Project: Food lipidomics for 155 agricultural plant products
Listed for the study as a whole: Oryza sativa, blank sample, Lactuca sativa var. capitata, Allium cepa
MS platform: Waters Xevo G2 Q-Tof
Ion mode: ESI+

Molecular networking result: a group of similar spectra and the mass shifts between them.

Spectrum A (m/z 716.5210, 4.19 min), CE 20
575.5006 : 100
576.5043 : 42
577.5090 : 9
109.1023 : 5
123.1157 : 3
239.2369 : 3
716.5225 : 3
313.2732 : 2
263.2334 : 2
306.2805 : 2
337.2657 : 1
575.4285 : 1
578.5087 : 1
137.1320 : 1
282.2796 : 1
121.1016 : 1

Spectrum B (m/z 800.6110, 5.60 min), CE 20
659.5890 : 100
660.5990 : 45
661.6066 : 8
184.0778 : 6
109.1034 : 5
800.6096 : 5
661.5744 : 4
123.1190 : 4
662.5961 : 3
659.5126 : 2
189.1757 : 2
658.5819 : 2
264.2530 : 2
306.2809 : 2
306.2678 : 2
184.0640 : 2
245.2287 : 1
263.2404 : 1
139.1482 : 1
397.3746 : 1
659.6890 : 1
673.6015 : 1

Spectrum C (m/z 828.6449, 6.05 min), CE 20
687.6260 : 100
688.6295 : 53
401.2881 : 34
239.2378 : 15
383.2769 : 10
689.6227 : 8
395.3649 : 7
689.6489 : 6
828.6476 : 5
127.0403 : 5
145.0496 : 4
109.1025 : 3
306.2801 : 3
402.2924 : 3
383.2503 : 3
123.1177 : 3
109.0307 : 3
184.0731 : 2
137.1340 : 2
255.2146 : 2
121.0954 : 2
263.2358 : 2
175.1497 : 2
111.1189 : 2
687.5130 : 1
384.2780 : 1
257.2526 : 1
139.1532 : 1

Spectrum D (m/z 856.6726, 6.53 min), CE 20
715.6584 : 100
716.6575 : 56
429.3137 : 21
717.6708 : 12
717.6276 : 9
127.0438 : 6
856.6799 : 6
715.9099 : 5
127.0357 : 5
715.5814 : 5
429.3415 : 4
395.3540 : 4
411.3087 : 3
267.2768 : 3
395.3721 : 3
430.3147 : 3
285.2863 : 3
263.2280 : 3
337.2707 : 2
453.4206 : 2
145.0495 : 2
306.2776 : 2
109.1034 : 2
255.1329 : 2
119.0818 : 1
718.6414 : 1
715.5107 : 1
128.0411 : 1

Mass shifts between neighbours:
A to B: +84.0900, +C6H12
A to D: +140.1516, +C10H20
A to C: +112.1239, +C8H16

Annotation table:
A: Lipid: PE 34:2 (C39H74NO8P, [M+H]+). Only the total of carbons and double bonds is known.
B: Composition C45H87NO8P+; not identified further. Likely class: Glycerophospholipids. Estimated probability 1.00.
D: Lipid: PE 44:2 (C49H94NO8P, [M+H]+).
C: Level 3: PE 42:2 | C47H90NO8P | [M+H]+.
